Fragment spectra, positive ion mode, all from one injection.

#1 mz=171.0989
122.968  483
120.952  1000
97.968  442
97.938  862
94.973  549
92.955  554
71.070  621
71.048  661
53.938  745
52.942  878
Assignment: No annotation. Retention time: 10.6 min.

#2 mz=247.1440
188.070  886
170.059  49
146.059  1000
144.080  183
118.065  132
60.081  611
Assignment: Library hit: Hypaphorine; C14H18N2O2; [M+H]+; C[N+](C)(C)C(Cc1c[nH]c2ccccc12)C(=O)[O-]. (Carboxylic acids and derivatives). Retention time: 7.5 min.
Annotated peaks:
- 188.070 = C11H10NO2+
- 170.059 = C11H8NO+
- 146.059 = C9H8NO+
- 144.080 = C10H10N+
- 118.065 = C8H8N+ (piece *c1c[nH]c2ccccc12)
- 60.081 = C3H10N+ protonated trimethylamine

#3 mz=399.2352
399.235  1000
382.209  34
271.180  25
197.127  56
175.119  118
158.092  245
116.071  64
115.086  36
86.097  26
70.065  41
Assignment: Ion C17H31N6O5+, likely [M+H]+ of C17H30N6O5; structure open. Likely class: Polypeptides. Retention time: 7.3 min.
Annotated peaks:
- 399.235 = precursor
- 382.209 = C17H28N5O5+
- 175.119 = C6H15N4O2+
- 158.092 = C6H12N3O2+
- 116.071 = C5H10NO2+
- 115.086 = C5H11N2O+
- 86.097 = C5H12N+
- 70.065 = C4H8N+
Possible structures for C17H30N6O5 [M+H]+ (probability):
- CC(C)CC(NC(=O)C1CCC(=O)N1)C(=O)NC(CCCN=C(N)N)C(=O)O 45%
- Pyroglutamylisoleucylarginine, CCC(C)C(NC(=O)C1CCC(=O)N1)C(=O)NC(CCCN=C(N)N)C(=O)O 12%
- other 43%

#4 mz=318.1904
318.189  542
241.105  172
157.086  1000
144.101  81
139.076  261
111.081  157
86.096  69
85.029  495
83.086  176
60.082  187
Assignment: CAR 8:1;O2, C15H27NO6, [M+H]+; acylcarnitine by its class-specific fragments. Retention time: 10.0 min.
Annotated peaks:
- 318.189 = precursor
- 241.105 = C12H17O5+
- 157.086 = C8H13O3+
- 144.101 = C7H14NO2+
- 139.076 = C8H11O2+
- 111.081 = C7H11O+
- 86.096 = C5H12N+
- 85.029 = C4H5O2+
- 83.086 = C6H11+
- 60.082 = C3H10N+

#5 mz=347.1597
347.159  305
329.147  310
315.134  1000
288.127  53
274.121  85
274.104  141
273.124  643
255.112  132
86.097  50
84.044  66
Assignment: Ion formula C18H23N2O5+; adduct and structure open. Retention time: 12.7 min.
Annotated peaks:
- 347.159 = precursor
- 329.147 = C18H21N2O4+
- 315.134 = C17H19N2O4+
- 273.124 = C15H17N2O3+
- 255.112 = C15H15N2O2+
- 86.097 = C5H12N+
- 84.044 = C4H6NO+

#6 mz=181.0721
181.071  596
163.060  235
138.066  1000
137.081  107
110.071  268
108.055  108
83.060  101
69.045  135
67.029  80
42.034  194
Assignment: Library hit: Theobromine; C7H8N4O2; [M+H]+; Cn1cnc2c1c(=O)[nH]c(=O)n2C. Retention time: 6.4 min.
Annotated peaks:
- 181.071 = precursor
- 163.060 = C7H7N4O+
- 138.066 = C6H8N3O+
- 137.081 = C6H9N4+
- 110.071 = C5H8N3+
- 108.055 = C5H6N3+
- 83.060 = C4H7N2+
- 69.045 = C3H5N2+
- 67.029 = C3H3N2+

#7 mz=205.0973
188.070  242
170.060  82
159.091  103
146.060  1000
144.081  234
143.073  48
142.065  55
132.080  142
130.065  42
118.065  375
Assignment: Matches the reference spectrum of Tryptophan. Formula C11H12N2O2, ion [M+H]+, structure NC(Cc1c[nH]c2ccccc12)C(=O)O. Retention time: 6.3 min.
Annotated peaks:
- 188.070 = C11H10NO2+
- 170.060 = C11H8NO+
- 159.091 = C10H11N2+ tryptophan immonium
- 146.060 = C9H8NO+
- 144.081 = C10H10N+
- 142.065 = C10H8N+
- 132.080 = C9H10N+ (piece *Cc1c[nH]c2ccccc12)
- 130.065 = C9H8N+ indolylmethyl (quinolinium)
- 118.065 = C8H8N+ (piece *c1c[nH]c2ccccc12)

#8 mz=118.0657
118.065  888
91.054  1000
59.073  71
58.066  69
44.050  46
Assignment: Ion formula C8H8N+; adduct and structure open. Likely class: Indoles and derivatives. Retention time: 6.4 min.
Annotated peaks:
- 118.065 = precursor
- 91.054 = C7H7+

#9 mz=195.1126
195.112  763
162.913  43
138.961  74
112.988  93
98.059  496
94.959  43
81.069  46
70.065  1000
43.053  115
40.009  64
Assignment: Ion C10H15N2O2+, likely [M+H]+ of C10H14N2O2; structure open. Retention time: 7.5 min.
Annotated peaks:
- 195.112 = precursor
- 98.059 = C5H8NO+
- 81.069 = C6H9+
- 70.065 = C4H8N+
- 43.053 = C3H7+
Possible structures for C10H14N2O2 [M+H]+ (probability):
- O=C1C2CCCN2C(=O)C2CCCN12 29%
- other 71%

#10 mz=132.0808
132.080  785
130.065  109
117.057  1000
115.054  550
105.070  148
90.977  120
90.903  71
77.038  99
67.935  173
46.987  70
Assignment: Ion formula C9H10N+; adduct and structure open. Retention time: 6.4 min.
Annotated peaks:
- 132.080 = precursor
- 115.054 = C9H7+
- 105.070 = C8H9+
- 77.038 = C6H5+

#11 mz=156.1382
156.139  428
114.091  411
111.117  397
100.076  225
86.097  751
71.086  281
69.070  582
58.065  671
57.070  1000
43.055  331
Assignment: Ion C9H18NO+, likely [M+H]+ of C9H17NO; structure open. Retention time: 13.1 min.
Annotated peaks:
- 156.139 = precursor
- 114.091 = C6H12NO+
- 111.117 = C8H15+
- 100.076 = C5H10NO+
- 86.097 = C5H12N+
- 71.086 = C5H11+
- 69.070 = C5H9+
- 58.065 = C3H8N+
- 57.070 = C4H9+
- 43.055 = C3H7+

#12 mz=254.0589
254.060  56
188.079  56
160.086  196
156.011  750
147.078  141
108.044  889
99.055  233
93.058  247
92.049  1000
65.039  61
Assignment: Ion C10H12N3O3S+, likely [M+H]+ of C10H11N3O3S; structure open. Likely class: Benzene and substituted derivatives. Retention time: 11.1 min.
Annotated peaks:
- 254.060 = precursor
- 160.086 = C9H10N3+
- 156.011 = C6H6NO2S+
- 108.044 = C6H6NO+
- 99.055 = C4H7N2O+
- 92.049 = C6H6N+
- 65.039 = C5H5+

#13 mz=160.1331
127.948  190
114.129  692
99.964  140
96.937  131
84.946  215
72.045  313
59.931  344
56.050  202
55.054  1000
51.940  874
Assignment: Ion formula C8H18NO2+; adduct and structure open. Likely class: Carboxylic acids and derivatives. Retention time: 10.3 min.
Annotated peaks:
- 114.129 = C7H16N+
- 72.045 = C3H6NO+
- 56.050 = C3H6N+
- 55.054 = C4H7+

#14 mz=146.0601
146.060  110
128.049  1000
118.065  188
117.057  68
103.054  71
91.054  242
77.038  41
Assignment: Ion formula C9H8NO+; adduct and structure open. Retention time: 8.4 min.
Annotated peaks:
- 146.060 = precursor
- 128.049 = C9H6N+
- 118.065 = C8H8N+
- 103.054 = C8H7+
- 91.054 = C7H7+
- 77.038 = C6H5+

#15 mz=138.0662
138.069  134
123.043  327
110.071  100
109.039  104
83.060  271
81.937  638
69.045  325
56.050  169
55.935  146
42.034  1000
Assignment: Ion formula C6H8N3O+; adduct and structure open. Possibly formed in the source. Retention time: 6.4 min.
Annotated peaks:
- 110.071 = C5H8N3+
- 109.039 = C5H5N2O+
- 83.060 = C4H7N2+
- 69.045 = C3H5N2+
- 56.050 = C3H6N+
- 42.034 = C2H4N+

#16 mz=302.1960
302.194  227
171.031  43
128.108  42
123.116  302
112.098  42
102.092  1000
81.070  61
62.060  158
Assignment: Ion C15H28NO5+, likely [M+H]+ of C15H27NO5; structure open. Retention time: 6.7 min.
Annotated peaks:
- 302.194 = precursor
- 128.108 = C7H14NO+
- 123.116 = C9H15+
- 102.092 = C5H12NO+
- 81.070 = C6H9+
- 62.060 = C2H8NO+
Possible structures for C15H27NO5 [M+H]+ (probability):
- CC1(C)CC(OC(=O)CCC(=O)O)CC(C)(C)N1CCO 51%
- other 49%

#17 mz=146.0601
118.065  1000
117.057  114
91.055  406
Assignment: Ion formula C9H8NO+; adduct and structure open. Possibly formed in the source. Retention time: 6.3 min.
Annotated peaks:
- 118.065 = C8H8N+
- 91.055 = C7H7+

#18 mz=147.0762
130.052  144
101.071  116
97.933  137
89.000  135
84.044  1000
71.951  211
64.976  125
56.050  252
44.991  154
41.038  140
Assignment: Ion formula C5H11N2O3+; adduct and structure open. Possibly formed in the source. Retention time: 9.0 min.
Annotated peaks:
- 101.071 = C4H9N2O+
- 84.044 = C4H6NO+
- 56.050 = C3H6N+
- 41.038 = C3H5+

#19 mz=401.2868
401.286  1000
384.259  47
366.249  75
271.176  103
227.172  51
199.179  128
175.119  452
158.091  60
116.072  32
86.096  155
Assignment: isoleucylleucylarginine, CCC(C)C(N)C(=O)NC(CC(C)C)C(=O)NC(CCCN=C(N)N)C(=O)O or a close isomer (C18H36N6O4, [M+H]+). Likely class: Polypeptides. Retention time: 9.4 min.
Annotated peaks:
- 401.286 = precursor
- 384.259 = C18H34N5O4+
- 366.249 = C18H32N5O3+
- 271.176 = C12H23N4O3+
- 199.179 = C11H23N2O+
- 175.119 = C6H15N4O2+
- 158.091 = C6H12N3O2+
- 86.096 = C5H12N+
Possible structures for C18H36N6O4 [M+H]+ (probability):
- leucylleucylarginine, CC(C)CC(N)C(=O)NC(CC(C)C)C(=O)NC(CCCN=C(N)N)C(=O)O 30%
- isoleucylleucylarginine, CCC(C)C(N)C(=O)NC(CC(C)C)C(=O)NC(CCCN=C(N)N)C(=O)O 4%
- leucylisoleucylarginine, CCC(C)C(NC(=O)C(N)CC(C)C)C(=O)NC(CCCN=C(N)N)C(=O)O 3%
- other 63%

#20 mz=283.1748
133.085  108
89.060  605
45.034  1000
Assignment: [M+H]+ of C12H26O7: Hexaethylene glycol, OCCOCCOCCOCCOCCOCCO. Likely class: Organooxygen compounds. Retention time: 10.6 min.
Annotated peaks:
- 133.085 = C6H13O3+ (piece *CCOCCOCCO)
- 89.060 = C4H9O2+ (piece *CCOCCO)
- 45.034 = C2H5O+
Possible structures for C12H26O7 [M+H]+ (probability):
- Hexaethylene glycol, OCCOCCOCCOCCOCCOCCO 96%
- other 4%

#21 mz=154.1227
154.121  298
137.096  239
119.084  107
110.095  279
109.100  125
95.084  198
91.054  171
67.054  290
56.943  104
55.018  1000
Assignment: Ion formula C9H16NO+; adduct and structure open. Likely class: Carboxylic acids and derivatives. Retention time: 7.4 min.
Annotated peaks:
- 154.121 = precursor
- 137.096 = C9H13O+
- 119.084 = C9H11+
- 110.095 = C7H12N+
- 109.100 = C8H13+
- 95.084 = C7H11+
- 91.054 = C7H7+
- 67.054 = C5H7+
- 55.018 = C3H3O+

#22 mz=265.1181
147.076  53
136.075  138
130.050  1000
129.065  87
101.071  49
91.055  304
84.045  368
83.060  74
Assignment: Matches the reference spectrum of Phenylacetylglutamine. Formula C13H16N2O4, ion [M+H]+, structure NC(=O)CCC(NC(=O)Cc1ccccc1)C(=O)O. Retention time: 8.9 min.
Annotated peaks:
- 147.076 = C5H11N2O3+ (piece *NC(CCC(N)=O)C(=O)O)
- 136.075 = C8H10NO+ (piece *NC(=O)Cc1ccccc1)
- 130.050 = C5H8NO3+ (piece *C(CCC(N)=O)C(=O)O)
- 129.065 = C5H9N2O2+
- 101.071 = C4H9N2O+
- 91.055 = C7H7+ benzyl/tropylium
- 84.045 = C4H6NO+
- 83.060 = C4H7N2+

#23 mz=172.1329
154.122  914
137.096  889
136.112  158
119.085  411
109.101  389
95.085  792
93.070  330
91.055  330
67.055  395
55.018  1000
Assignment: Level 2: gabapentin | C9H17NO2 | [M+H]+ | C1CCCCC1(CN)CC(=O)O. Belongs to Organic acids and derivatives / Carboxylic acids and derivatives. Retention time: 7.4 min.
Annotated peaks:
- 154.122 = C9H16NO+
- 137.096 = C9H13O+
- 136.112 = C9H14N+
- 119.085 = C9H11+
- 109.101 = C8H13+
- 95.085 = C7H11+
- 93.070 = C7H9+
- 91.055 = C7H7+
- 67.055 = C5H7+
- 55.018 = C3H3O+

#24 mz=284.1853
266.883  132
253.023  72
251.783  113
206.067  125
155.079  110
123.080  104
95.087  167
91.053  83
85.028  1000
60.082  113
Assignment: Ion formula C15H26NO4+; adduct and structure open. Retention time: 12.8 min.
Annotated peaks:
- 123.080 = C8H11O+
- 91.053 = C7H7+
- 85.028 = C4H5O2+
- 60.082 = C3H10N+

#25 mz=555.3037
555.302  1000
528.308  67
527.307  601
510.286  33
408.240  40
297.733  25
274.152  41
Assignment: Ion C27H39N8O5+, likely [M+H]+ of C27H38N8O5; structure open. Likely class: Carboxylic acids and derivatives. Retention time: 11.9 min.
Annotated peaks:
- 555.302 = precursor
- 527.307 = C26H39N8O4+
- 510.286 = C26H36N7O4+
- 408.240 = C23H30N5O2+
Possible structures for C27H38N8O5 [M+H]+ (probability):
- N=C(N)NCCCC1NC(=O)C(Cc2ccccc2)NC(=O)CNC(=O)C2CCCN2C(=O)C2CCCN2C1=O (in silico) 7%
- N=C(N)NCCCC1NC(=O)C2CCCN2C(=O)C(Cc2ccccc2)NC(=O)CNC(=O)C2CCCN2C1=O (in silico) 5%
- N=C(N)NCCCC1NC(=O)C2CCCN2C(=O)CNC(=O)C2CCCN2C(=O)C(Cc2ccccc2)NC1=O (in silico) 3%
- other 85%

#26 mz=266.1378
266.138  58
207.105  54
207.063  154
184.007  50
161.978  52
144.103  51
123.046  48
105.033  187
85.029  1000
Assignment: [M]+, C14H20NO4, C[N+](C)(C)CC(CC(=O)O)OC(=O)c1ccccc1, Benzoyl-carnitine [level 2]. Retention time: 8.7 min.
Annotated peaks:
- 266.138 = precursor
- 144.103 = C7H14NO2+
- 105.033 = C7H5O+ benzoyl
- 85.029 = C4H5O2+ acylcarnitine marker

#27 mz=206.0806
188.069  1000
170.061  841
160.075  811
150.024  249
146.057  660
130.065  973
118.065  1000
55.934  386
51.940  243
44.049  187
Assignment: Level 3: C11H11NO3 | [M+H]+ | Indolelactic acid or isomer | OC(=O)C(O)Cc1c[nH]c2ccccc12. Compound class: Organoheterocyclic compounds / Indoles and derivatives. Retention time: 12.3 min.
Annotated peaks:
- 188.069 = C11H10NO2+
- 170.061 = C11H8NO+
- 160.075 = C10H10NO+
- 130.065 = C9H8N+
- 118.065 = C8H8N+

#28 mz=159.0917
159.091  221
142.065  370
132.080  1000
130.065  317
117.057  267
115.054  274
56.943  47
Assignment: Ion C10H11N2+, likely [M+H]+ of C10H10N2; structure open. Retention time: 6.4 min.
Annotated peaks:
- 159.091 = precursor
- 142.065 = C10H8N+
- 132.080 = C9H10N+
- 130.065 = C9H8N+
- 115.054 = C9H7+
Possible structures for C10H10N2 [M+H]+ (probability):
- 1,2,3,4-tetrahydropyrrolo[2,3-b]indole, c1ccc2c3c([nH]c2c1)NCC3 10%
- other 90%

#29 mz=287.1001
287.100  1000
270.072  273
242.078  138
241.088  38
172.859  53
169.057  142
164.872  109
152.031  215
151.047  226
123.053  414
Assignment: [M+Na]+ of C13H16N2O4: Phenylacetylglutamine, NC(=O)CCC(NC(=O)Cc1ccccc1)C(=O)O. Likely class: Carboxylic acids and derivatives. Retention time: 8.9 min.
Annotated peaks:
- 287.100 = precursor
- 270.072 = C13H13NNaO4+
- 242.078 = C12H13NNaO3+
- 169.057 = C5H10N2NaO3+
- 152.031 = C5H7NNaO3+
- 151.047 = C5H8N2NaO2+
- 123.053 = C4H8N2NaO+
Possible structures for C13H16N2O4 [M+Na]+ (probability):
- Phenylacetylglutamine, NC(=O)CCC(NC(=O)Cc1ccccc1)C(=O)O 92%
- other 8%

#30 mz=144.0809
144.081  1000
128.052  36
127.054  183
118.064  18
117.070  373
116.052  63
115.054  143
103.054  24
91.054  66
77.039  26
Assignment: Ion formula C10H10N+; adduct and structure open. Possibly formed in the source. Retention time: 6.3 min.
Annotated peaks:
- 144.081 = precursor
- 127.054 = C10H7+
- 118.064 = C8H8N+
- 117.070 = C9H9+
- 115.054 = C9H7+
- 103.054 = C8H7+
- 91.054 = C7H7+
- 77.039 = C6H5+

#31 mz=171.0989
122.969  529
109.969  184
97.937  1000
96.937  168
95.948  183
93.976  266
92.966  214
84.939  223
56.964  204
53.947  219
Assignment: Not annotated. Retention time: 10.0 min.

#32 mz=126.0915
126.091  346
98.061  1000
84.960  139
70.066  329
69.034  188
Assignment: Ion formula C7H12NO+; adduct and structure open. Retention time: 7.1 min.
Annotated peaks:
- 126.091 = precursor
- 98.061 = C5H8NO+
- 70.066 = C4H8N+
- 69.034 = C4H5O+
Possible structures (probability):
- 1-(3-hydroxypropyl)pyrrolidin-2-one, O=C1CCCN1CCCO as [M+H-H2O]+ 28%
- 1-prop-2-enylpyrrolidin-2-one, C=CCN1CCCC1=O as [M+H]+ 3%
- other 69%

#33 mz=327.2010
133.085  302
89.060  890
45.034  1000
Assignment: [M+H]+ of C14H30O8: heptaethylene glycol, OCCOCCOCCOCCOCCOCCOCCO. Retention time: 12.3 min.
Annotated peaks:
- 133.085 = C6H13O3+ (piece *CCOCCOCCO)
- 89.060 = C4H9O2+ (piece *CCOCCO)
- 45.034 = C2H5O+
Possible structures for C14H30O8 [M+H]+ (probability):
- heptaethylene glycol, OCCOCCOCCOCCOCCOCCOCCO 92%
- other 8%

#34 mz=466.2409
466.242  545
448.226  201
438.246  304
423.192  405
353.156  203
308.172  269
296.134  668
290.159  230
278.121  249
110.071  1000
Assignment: Ion C20H32N7O6+, likely [M+H]+ of C20H31N7O6; structure open. Retention time: 11.7 min.
Annotated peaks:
- 466.242 = precursor
- 448.226 = C20H30N7O5+
- 438.246 = C19H32N7O5+
- 353.156 = C14H21N6O5+
- 308.172 = C14H22N5O3+
- 296.134 = C12H18N5O4+
- 278.121 = C7H16N7O5+
- 110.071 = C5H8N3+

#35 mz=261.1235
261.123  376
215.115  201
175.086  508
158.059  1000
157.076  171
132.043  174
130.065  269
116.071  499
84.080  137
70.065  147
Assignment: Ion C14H17N2O3+, likely [M+H]+ of C14H16N2O3; structure open. Likely class: Carboxylic acids and derivatives. Retention time: 9.1 min.
Annotated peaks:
- 261.123 = precursor
- 175.086 = C10H11N2O+
- 158.059 = C10H8NO+
- 157.076 = C10H9N2+
- 132.043 = C8H6NO+
- 130.065 = C9H8N+
- 116.071 = C5H10NO2+
- 84.080 = C5H10N+
- 70.065 = C4H8N+
Possible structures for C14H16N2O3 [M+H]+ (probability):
- CC1(C)NC(C(=O)O)CC12C(O)=Nc1ccccc12 (in silico) 13%
- CCC1NC(C(=O)O)CC12C(=O)Nc1ccccc12 (in silico) 5%
- other 82%

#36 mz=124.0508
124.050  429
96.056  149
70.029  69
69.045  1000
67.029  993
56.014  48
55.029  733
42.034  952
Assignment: Ion C5H6N3O+, likely [M+H]+ of C5H5N3O; structure open. Retention time: 7.6 min.
Annotated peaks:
- 124.050 = precursor
- 96.056 = C4H6N3+
- 70.029 = C3H4NO+
- 69.045 = C3H5N2+
- 67.029 = C3H3N2+
- 56.014 = C2H2NO+
- 55.029 = C2H3N2+
- 42.034 = C2H4N+

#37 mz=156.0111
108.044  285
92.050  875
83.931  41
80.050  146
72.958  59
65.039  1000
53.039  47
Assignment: Ion formula C6H6NO2S+; adduct and structure open. Likely class: Benzene and substituted derivatives. Possibly formed in the source. Retention time: 11.1 min.
Annotated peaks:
- 108.044 = C6H6NO+
- 92.050 = C6H6N+
- 80.050 = C5H6N+
- 65.039 = C5H5+
- 53.039 = C4H5+

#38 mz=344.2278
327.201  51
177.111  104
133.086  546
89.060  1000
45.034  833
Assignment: [M+NH4]+ of C14H30O8: heptaethylene glycol, OCCOCCOCCOCCOCCOCCOCCO. Likely class: Organooxygen compounds. Retention time: 12.3 min.
Annotated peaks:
- 327.201 = C14H31O8+
- 177.111 = C8H17O4+ (piece *CCOCCOCCOCCO)
- 133.086 = C6H13O3+ (piece *CCOCCOCCO)
- 89.060 = C4H9O2+ (piece *CCOCCO)
- 45.034 = C2H5O+
Possible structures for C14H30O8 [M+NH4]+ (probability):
- heptaethylene glycol, OCCOCCOCCOCCOCCOCCOCCO 96%
- other 4%

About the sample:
Sample origin: Homo sapiens
Mass spectrometer: 6545 Q-TOF LC/MS
Study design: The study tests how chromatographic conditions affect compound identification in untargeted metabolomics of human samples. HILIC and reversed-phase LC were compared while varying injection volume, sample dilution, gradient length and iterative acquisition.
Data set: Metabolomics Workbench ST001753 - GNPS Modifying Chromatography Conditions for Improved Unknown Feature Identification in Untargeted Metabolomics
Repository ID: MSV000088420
